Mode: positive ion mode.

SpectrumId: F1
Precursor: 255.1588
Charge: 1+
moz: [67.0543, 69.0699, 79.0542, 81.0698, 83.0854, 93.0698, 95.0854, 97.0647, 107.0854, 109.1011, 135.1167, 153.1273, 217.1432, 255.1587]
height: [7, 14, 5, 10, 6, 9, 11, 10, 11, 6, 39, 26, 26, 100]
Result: Composition C14H23O4+; not identified further. (p = 0.99). Retention 4.1 min.
Fragment ions: m/z 67.0543 C5H7+ | m/z 69.0699 C5H9+ | m/z 79.0542 C6H7+ | m/z 81.0698 C6H9+ | m/z 83.0854 C6H11+ | m/z 93.0698 C7H9+ | m/z 95.0854 C7H11+ | m/z 97.0647 C6H9O+ | m/z 107.0854 C8H11+ | m/z 109.1011 C8H13+ | m/z 135.1167 C10H15+ | m/z 153.1273 C10H17O+ | m/z 217.1432 C11H21O4+ (C3H2 lost) | m/z 255.1587 C14H23O4+ (precursor)

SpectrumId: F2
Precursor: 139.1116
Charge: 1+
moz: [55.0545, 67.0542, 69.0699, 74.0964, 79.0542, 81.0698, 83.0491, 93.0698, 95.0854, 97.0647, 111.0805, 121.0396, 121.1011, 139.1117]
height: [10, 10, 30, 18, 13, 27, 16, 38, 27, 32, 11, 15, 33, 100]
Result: Composition C9H15O+; not identified further. Possibly formed in the source. (p = 1.00). Retention 3.9 min.
Fragment ions: m/z 55.0545 C4H7+ (C5H8O lost) | m/z 67.0542 C5H7+ (C4H8O lost) | m/z 69.0699 C5H9+ (C4H6O lost) | m/z 79.0542 C6H7+ (C3H8O lost) | m/z 81.0698 C6H9+ (C3H6O lost) | m/z 83.0491 C5H7O+ (C4H8 lost) | m/z 93.0698 C7H9+ (C2H6O lost) | m/z 95.0854 C7H11+ (C2H4O lost) | m/z 97.0647 C6H9O+ (C3H6 lost) | m/z 111.0805 C7H11O+ (C2H4 lost) | m/z 121.1011 C9H13+ (H2O lost) | m/z 139.1117 C9H15O+ (precursor)

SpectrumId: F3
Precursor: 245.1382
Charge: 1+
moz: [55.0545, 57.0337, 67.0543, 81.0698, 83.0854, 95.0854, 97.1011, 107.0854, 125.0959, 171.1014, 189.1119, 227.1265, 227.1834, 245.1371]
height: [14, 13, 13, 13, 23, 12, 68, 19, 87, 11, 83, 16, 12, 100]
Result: Composition C12H21O5+; not identified further. Possibly formed in the source. (p = 1.00). Retention 4.0 min.
Fragment ions: m/z 55.0545 C4H7+ | m/z 57.0337 C3H5O+ | m/z 67.0543 C5H7+ | m/z 81.0698 C6H9+ | m/z 83.0854 C6H11+ | m/z 95.0854 C7H11+ | m/z 97.1011 C7H13+ | m/z 107.0854 C8H11+ | m/z 125.0959 C8H13O+ | m/z 171.1014 C9H15O3+ (C3H6O2 lost) | m/z 189.1119 C9H17O4+ (C3H4O lost) | m/z 245.1371 C12H21O5+ (precursor)

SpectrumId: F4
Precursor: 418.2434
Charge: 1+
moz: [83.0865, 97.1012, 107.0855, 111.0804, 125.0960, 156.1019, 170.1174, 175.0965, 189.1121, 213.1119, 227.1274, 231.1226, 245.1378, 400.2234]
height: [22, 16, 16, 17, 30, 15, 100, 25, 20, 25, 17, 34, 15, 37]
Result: Ion C20H36NO8+, likely [M+H]+ of C20H35NO8; structure open. (p = 0.94). Retention 4.1 min.
Fragment ions: m/z 97.1012 C7H13+ | m/z 107.0855 C8H11+ | m/z 111.0804 C7H11O+ | m/z 125.0960 C8H13O+ | m/z 156.1019 C8H14NO2+ | m/z 170.1174 C9H16NO2+ | m/z 175.0965 C8H15O4+ | m/z 189.1121 C9H17O4+ | m/z 213.1119 C11H17O4+ | m/z 227.1274 C12H19O4+ | m/z 231.1226 C11H19O5+ | m/z 245.1378 C12H21O5+

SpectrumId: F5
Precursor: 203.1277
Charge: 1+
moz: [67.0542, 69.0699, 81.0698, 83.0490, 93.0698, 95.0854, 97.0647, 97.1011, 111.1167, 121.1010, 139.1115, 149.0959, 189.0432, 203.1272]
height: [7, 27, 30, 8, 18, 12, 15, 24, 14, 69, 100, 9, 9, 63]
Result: Sebacic acid, C10H18O4, [M+H]+, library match (level 2). SMILES O=C(O)CCCCCCCCC(=O)O. Retention 3.9 min.
Fragment ions: m/z 67.0542 C5H7+ | m/z 69.0699 C5H9+ | m/z 81.0698 C6H9+ | m/z 83.0490 C5H7O+ | m/z 93.0698 C7H9+ | m/z 95.0854 C7H11+ | m/z 97.0647 C6H9O+ | m/z 97.1011 C7H13+ | m/z 111.1167 C8H15+ (C2H4O4 lost) | m/z 121.1010 C9H13+ (CH6O4 lost) | m/z 139.1115 C9H15O+ (CH2O2 + H2O lost) | m/z 149.0959 C10H13O+ (3 H2O lost) | m/z 203.1272 C10H19O4+ (precursor)

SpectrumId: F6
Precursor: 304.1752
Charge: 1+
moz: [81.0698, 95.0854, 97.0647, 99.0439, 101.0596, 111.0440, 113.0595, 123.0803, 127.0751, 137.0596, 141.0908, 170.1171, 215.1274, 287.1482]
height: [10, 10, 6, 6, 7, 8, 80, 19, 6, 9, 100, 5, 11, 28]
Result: Composition C14H26NO6+; not identified further. (p = 0.99). Retention 3.9 min.
Fragment ions: m/z 81.0698 C6H9+ | m/z 95.0854 C7H11+ | m/z 97.0647 C6H9O+ | m/z 99.0439 C5H7O2+ | m/z 101.0596 C5H9O2+ | m/z 111.0440 C6H7O2+ | m/z 113.0595 C6H9O2+ | m/z 123.0803 C8H11O+ | m/z 127.0751 C7H11O2+ | m/z 137.0596 C8H9O2+ | m/z 141.0908 C8H13O2+ | m/z 170.1171 C9H16NO2+ | m/z 215.1274 C11H19O4+ (C3H7NO2 lost) | m/z 287.1482 C14H23O6+ (NH3 lost)

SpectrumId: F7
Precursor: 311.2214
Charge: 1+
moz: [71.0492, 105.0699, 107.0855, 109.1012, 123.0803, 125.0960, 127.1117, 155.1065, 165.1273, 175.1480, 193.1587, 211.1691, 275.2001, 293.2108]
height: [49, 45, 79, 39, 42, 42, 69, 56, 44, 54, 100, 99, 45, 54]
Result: Composition C18H31O4+; not identified further. (p = 1.00). Retention 4.1 min.
Fragment ions: m/z 71.0492 C4H7O+ | m/z 105.0699 C8H9+ | m/z 107.0855 C8H11+ | m/z 109.1012 C8H13+ | m/z 123.0803 C8H11O+ | m/z 125.0960 C8H13O+ | m/z 127.1117 C8H15O+ | m/z 155.1065 C9H15O2+ | m/z 165.1273 C11H17O+ | m/z 175.1480 C13H19+ | m/z 193.1587 C13H21O+ | m/z 211.1691 C13H23O2+ | m/z 275.2001 C18H27O2+ (2 H2O lost) | m/z 293.2108 C18H29O3+ (H2O lost)

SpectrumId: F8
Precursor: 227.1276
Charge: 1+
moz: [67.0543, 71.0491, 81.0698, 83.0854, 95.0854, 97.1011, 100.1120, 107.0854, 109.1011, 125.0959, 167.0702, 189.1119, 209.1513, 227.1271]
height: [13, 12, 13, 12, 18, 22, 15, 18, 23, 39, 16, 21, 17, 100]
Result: Composition C12H19O4+; not identified further. Possibly formed in the source. (p = 0.99). Retention 4.0 min.
Fragment ions: m/z 67.0543 C5H7+ | m/z 71.0491 C4H7O+ | m/z 81.0698 C6H9+ | m/z 83.0854 C6H11+ | m/z 95.0854 C7H11+ | m/z 97.1011 C7H13+ | m/z 107.0854 C8H11+ | m/z 109.1011 C8H13+ | m/z 125.0959 C8H13O+ | m/z 167.0702 C9H11O3+ (C3H8O lost) | m/z 189.1119 C9H17O4+ (C3H2 lost) | m/z 227.1271 C12H19O4+ (precursor)

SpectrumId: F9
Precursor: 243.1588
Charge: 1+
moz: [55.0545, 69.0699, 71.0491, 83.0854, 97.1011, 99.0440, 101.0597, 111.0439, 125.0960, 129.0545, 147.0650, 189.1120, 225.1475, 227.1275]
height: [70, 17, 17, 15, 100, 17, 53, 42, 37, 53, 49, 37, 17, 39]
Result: Composition C13H23O4+; not identified further. (p = 0.98). Retention 4.1 min.
Fragment ions: m/z 55.0545 C4H7+ | m/z 69.0699 C5H9+ | m/z 71.0491 C4H7O+ | m/z 83.0854 C6H11+ | m/z 97.1011 C7H13+ | m/z 99.0440 C5H7O2+ | m/z 101.0597 C5H9O2+ | m/z 111.0439 C6H7O2+ | m/z 125.0960 C8H13O+ | m/z 129.0545 C6H9O3+ | m/z 147.0650 C6H11O4+ (C7H12 lost) | m/z 189.1120 C9H17O4+ (C4H6 lost) | m/z 225.1475 C13H21O3+ (H2O lost) | m/z 227.1275 C12H19O4+ (CH4 lost)
Structure candidates for C13H22O4 [M+H]+, most likely first: 6-(cyclohexylmethoxy)-6-oxohexanoic acid, O=C(O)CCCCC(=O)OCC1CCCCC1: 0.28 | 1,8-dioxacyclopentadecane-2,7-dione, O=C1CCCCC(=O)OCCCCCCCO1: 0.04 | CCC=CCCCOC(=O)CCCCC(=O)O (in silico): 0.03 | not listed: 0.65

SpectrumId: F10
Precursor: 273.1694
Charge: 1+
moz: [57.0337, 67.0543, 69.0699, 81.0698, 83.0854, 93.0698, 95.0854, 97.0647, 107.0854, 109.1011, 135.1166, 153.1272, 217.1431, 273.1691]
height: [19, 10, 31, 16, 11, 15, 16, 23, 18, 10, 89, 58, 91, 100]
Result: Ion C14H25O5+, likely [M+H]+ of C14H24O5; structure open. (p = 0.87). Retention 4.1 min.
Fragment ions: m/z 57.0337 C3H5O+ | m/z 67.0543 C5H7+ | m/z 69.0699 C5H9+ | m/z 81.0698 C6H9+ | m/z 83.0854 C6H11+ | m/z 93.0698 C7H9+ | m/z 95.0854 C7H11+ | m/z 97.0647 C6H9O+ | m/z 107.0854 C8H11+ | m/z 109.1011 C8H13+ | m/z 135.1166 C10H15+ | m/z 153.1272 C10H17O+ | m/z 217.1431 C11H21O4+ (C3H4O lost) | m/z 273.1691 C14H25O5+ (precursor)

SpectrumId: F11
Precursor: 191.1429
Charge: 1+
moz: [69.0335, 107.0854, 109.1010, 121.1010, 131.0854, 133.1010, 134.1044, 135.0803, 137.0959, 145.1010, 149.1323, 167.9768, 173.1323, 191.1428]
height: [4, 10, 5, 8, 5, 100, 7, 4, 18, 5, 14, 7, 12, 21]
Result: Composition C13H19O+; not identified further. (p = 1.00). Retention 4.0 min.
Fragment ions: m/z 69.0335 C4H5O+ | m/z 107.0854 C8H11+ (C5H8O lost) | m/z 109.1010 C8H13+ (C5H6O lost) | m/z 121.1010 C9H13+ (C4H6O lost) | m/z 131.0854 C10H11+ (C3H8O lost) | m/z 133.1010 C10H13+ (C3H6O lost) | m/z 137.0959 C9H13O+ (C4H6 lost) | m/z 145.1010 C11H13+ (C2H6O lost) | m/z 149.1323 C11H17+ (C2H2O lost) | m/z 173.1323 C13H17+ (H2O lost) | m/z 191.1428 C13H19O+ (precursor)

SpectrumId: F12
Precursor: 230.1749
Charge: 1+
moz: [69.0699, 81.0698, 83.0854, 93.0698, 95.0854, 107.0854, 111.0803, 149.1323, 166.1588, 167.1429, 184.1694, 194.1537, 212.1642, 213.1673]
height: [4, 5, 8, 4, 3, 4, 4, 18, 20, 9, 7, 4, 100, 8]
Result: Ion C12H24NO3+, likely [M+H]+ of C12H23NO3; structure open. (p = 0.98). Retention 4.1 min.
Fragment ions: m/z 69.0699 C5H9+ | m/z 81.0698 C6H9+ | m/z 83.0854 C6H11+ | m/z 93.0698 C7H9+ | m/z 149.1323 C11H17+ (CH7NO3 lost) | m/z 166.1588 C11H20N+ (CH2O2 + H2O lost) | m/z 167.1429 C11H19O+ (CH5NO2 lost) | m/z 184.1694 C11H22NO+ (CH2O2 lost) | m/z 212.1642 C12H22NO2+ (H2O lost)
Structure candidates for C12H23NO3 [M+H]+, most likely first: 12-amino-12-oxododecanoic acid, NC(=O)CCCCCCCCCCC(=O)O (in silico): 0.21 | not listed: 0.79

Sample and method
Source given for the study: built environment
MS platform: Q Exactive
Extract: 50% ethanol
Setting: office building
Method: C18 positive ESI Q Exactive Plus
Material: metal surface swab
Surface location: stair_handrail
Title: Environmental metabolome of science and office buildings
